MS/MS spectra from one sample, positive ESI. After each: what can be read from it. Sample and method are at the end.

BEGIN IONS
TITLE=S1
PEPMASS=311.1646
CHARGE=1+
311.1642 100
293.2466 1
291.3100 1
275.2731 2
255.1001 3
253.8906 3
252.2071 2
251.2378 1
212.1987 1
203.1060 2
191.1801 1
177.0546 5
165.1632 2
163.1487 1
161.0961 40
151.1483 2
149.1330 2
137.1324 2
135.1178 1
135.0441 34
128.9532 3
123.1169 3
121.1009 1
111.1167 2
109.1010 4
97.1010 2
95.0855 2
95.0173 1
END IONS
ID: Level 3: C20H22O3 | [M+H]+ | Avobenzone or isomer | c1cc(C(=O)CC(=O)c2ccc(C(C)(C)C)cc2)ccc1OC. Compound class: Phenylpropanoids and polyketides > Linear 1,3-diarylpropanoids. Retention time: 1262 s.
Peak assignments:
- 311.1642 precursor
- 203.1060 C13H15O2+
- 177.0546 C10H9O3+
- 161.0961 C11H13O+
- 149.1330 C11H17+
- 137.1324 C10H17+
- 135.1178 C10H15+
- 135.0441 C8H7O2+
- 123.1169 C9H15+
- 121.1009 C9H13+
- 111.1167 C8H15+
- 109.1010 C8H13+
- 97.1010 C7H13+
- 95.0855 C7H11+

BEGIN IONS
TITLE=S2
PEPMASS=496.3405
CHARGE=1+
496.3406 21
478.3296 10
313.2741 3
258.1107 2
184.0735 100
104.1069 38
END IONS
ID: Fragments are those of a lysophosphatidylcholine. Mass fits LPC 16:0, C24H50NO7P, as [M+H]+. The spectrum gives chain length, not branching or attachment site. Retention time: 1269 s.
Peak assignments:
- 496.3406 precursor
- 478.3296 C24H49NO6P+ loss of H2O
- 184.0735 C5H15NO4P+
- 104.1069 C5H14NO+

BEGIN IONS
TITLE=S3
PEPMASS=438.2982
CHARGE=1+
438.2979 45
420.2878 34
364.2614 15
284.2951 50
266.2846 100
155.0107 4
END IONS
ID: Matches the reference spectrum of LPE O-16:1: C21H44NO6P, ion [M+H]+. The chain is known only by its carbons and double bonds. Belongs to ether lysophosphatidylethanolamine. Retention time: 1287 s.
Peak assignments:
- 438.2979 precursor
- 420.2878 C21H43NO5P+ loss of H2O
- 364.2614 C18H39NO4P+ loss of C3H6O2
- 284.2951 C18H38NO+
- 266.2846 C18H36N+
- 155.0107 C3H8O5P+

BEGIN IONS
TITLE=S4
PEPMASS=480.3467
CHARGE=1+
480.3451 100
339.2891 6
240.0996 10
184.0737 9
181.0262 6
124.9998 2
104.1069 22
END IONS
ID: Likely formula C24H50NO6P ([M+H]+, ion C24H51NO6P+). Likely class: Glycerophospholipids. Retention time: 1289 s.
Peak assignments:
- 480.3451 precursor
- 339.2891 C21H39O3+
- 240.0996 C8H19NO5P+
- 184.0737 C5H15NO4P+
- 181.0262 C5H10O5P+
- 124.9998 C2H6O4P+
- 104.1069 C5H14NO+

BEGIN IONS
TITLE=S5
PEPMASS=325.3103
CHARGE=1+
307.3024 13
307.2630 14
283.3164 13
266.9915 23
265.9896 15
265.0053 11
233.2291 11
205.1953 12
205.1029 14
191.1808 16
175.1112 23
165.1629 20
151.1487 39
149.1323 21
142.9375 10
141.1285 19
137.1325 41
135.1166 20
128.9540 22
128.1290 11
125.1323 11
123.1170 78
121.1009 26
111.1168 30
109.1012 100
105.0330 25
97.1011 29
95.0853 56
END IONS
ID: Likely formula C21H40O2 ([M+H]+, ion C21H41O2+). Retention time: 1319 s.
Peak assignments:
- 165.1629 C12H21+
- 151.1487 C11H19+
- 149.1323 C11H17+
- 137.1325 C10H17+
- 135.1166 C10H15+
- 125.1323 C9H17+
- 123.1170 C9H15+
- 121.1009 C9H13+
- 111.1168 C8H15+
- 109.1012 C8H13+
- 97.1011 C7H13+
- 95.0853 C7H11+

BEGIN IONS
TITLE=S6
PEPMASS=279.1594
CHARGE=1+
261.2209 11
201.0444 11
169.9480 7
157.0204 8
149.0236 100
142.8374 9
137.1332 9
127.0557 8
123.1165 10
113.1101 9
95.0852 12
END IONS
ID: Likely formula C16H22O4 ([M+H]+, ion C16H23O4+). Likely class: Benzene and substituted derivatives. Retention time: 1323 s.
Possible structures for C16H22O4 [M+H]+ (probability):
- Dibutyl phthalate, CCCCOC(=O)c1ccccc1C(=O)OCCCC: 0.35
- Octyl hydrogen phthalate, CCCCCCCCOC(=O)c1ccccc1C(=O)O: 0.03
- something else: 0.62
Peak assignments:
- 149.0236 C8H5O3+
- 137.1332 C10H17+
- 123.1165 C9H15+
- 95.0852 C7H11+

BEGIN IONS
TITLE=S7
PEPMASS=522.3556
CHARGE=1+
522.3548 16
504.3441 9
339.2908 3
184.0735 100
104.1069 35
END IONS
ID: Level 3: LPC 18:1 | C26H52NO7P | [M+H]+. Retention time: 1337 s.
Peak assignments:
- 522.3548 precursor
- 504.3441 C26H51NO6P+ loss of H2O
- 184.0735 C5H15NO4P+
- 104.1069 C5H14NO+

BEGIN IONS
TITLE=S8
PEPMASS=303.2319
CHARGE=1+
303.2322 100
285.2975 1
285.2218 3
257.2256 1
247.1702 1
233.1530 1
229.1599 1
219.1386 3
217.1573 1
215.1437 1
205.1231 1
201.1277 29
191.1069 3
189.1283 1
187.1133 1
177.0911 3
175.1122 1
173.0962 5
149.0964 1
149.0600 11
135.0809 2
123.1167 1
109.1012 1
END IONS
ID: Composition C20H31O2+; not identified further. Retention time: 1384 s.
Peak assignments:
- 303.2322 precursor
- 285.2218 C20H29O+ loss of H2O
- 257.2256 C19H29+ loss of CH2O2
- 247.1702 C16H23O2+ loss of C4H8
- 219.1386 C14H19O2+ loss of C6H12
- 201.1277 C14H17O+
- 191.1069 C12H15O2+
- 177.0911 C11H13O2+
- 173.0962 C12H13O+
- 149.0600 C9H9O2+
- 135.0809 C9H11O+
- 123.1167 C9H15+

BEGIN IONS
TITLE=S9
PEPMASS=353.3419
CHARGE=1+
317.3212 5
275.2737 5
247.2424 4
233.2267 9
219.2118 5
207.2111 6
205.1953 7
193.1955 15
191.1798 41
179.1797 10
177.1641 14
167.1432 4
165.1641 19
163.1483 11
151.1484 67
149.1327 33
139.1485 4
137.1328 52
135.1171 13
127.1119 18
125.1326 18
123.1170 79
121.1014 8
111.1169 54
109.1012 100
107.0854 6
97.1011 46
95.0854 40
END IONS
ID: Likely formula C23H44O2 ([M+H]+, ion C23H45O2+). Retention time: 1409 s.
Peak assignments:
- 317.3212 C23H41+ loss of 2 H2O
- 275.2737 C20H35+ loss of C3H10O2
- 207.2111 C15H27+
- 193.1955 C14H25+
- 191.1798 C14H23+
- 179.1797 C13H23+
- 177.1641 C13H21+
- 165.1641 C12H21+
- 163.1483 C12H19+
- 151.1484 C11H19+
- 149.1327 C11H17+
- 139.1485 C10H19+
- 137.1328 C10H17+
- 135.1171 C10H15+
- 127.1119 C8H15O+
- 125.1326 C9H17+
- 123.1170 C9H15+
- 121.1014 C9H13+
- 111.1169 C8H15+
- 109.1012 C8H13+
- 107.0854 C8H11+
- 97.1011 C7H13+
- 95.0854 C7H11+

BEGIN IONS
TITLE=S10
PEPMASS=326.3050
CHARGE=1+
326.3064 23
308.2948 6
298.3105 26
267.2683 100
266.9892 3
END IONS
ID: Likely formula C20H39NO2 ([M+H]+, ion C20H40NO2+). Retention time: 1430 s.
Possible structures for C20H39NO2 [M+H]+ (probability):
- N-(2-oxoethyl)octadecanamide, CCCCCCCCCCCCCCCCCC(=O)NCC=O: 0.26
- something else: 0.74
Peak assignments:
- 326.3064 precursor
- 308.2948 C20H38NO+ loss of H2O
- 298.3105 C19H40NO+ loss of CO
- 267.2683 C18H35O+ loss of C2H5NO

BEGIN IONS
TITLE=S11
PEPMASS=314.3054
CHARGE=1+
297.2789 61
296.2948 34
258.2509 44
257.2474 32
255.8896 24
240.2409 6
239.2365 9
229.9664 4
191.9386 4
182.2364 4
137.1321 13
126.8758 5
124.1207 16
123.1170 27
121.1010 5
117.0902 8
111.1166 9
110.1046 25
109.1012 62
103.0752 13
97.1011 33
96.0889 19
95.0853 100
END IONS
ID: Likely formula C19H39NO2 ([M+H]+, ion C19H40NO2+). Retention time: 1459 s.
Peak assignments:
- 297.2789 C19H37O2+ loss of NH3
- 296.2948 C19H38NO+ loss of H2O
- 257.2474 C16H33O2+ loss of C3H7N
- 239.2365 C16H31O+ loss of C3H9NO
- 137.1321 C10H17+
- 123.1170 C9H15+
- 121.1010 C9H13+
- 117.0902 C6H13O2+
- 111.1166 C8H15+
- 109.1012 C8H13+
- 103.0752 C5H11O2+
- 97.1011 C7H13+
- 95.0853 C7H11+

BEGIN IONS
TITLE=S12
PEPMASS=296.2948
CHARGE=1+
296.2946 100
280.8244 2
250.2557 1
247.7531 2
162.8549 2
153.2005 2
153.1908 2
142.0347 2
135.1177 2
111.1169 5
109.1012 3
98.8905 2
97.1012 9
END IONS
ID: Composition C19H38NO+; not identified further. Retention time: 1494 s.
Peak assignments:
- 296.2946 precursor
- 135.1177 C10H15+
- 111.1169 C8H15+
- 109.1012 C8H13+
- 97.1012 C7H13+

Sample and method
Organism: Homo sapiens
Acquired on: LTQ Orbitrap Velos
Study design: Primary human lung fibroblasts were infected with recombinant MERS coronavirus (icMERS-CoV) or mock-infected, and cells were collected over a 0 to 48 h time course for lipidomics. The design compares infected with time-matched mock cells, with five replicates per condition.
Preparation in this study: MPLEx chloroform/methanol extraction of cells; lipid (organic) phase dried and analysed by LC-MS/MS on an LTQ Orbitrap Velos, HSS T3 column, positive mode.
Sample: treatment: icMERS-CoV infection; material: primary lung fibroblasts; method: lipidomics LC-MS/MS, positive mode, HSS T3, LTQ Orbitrap Velos; time: 24 h
Data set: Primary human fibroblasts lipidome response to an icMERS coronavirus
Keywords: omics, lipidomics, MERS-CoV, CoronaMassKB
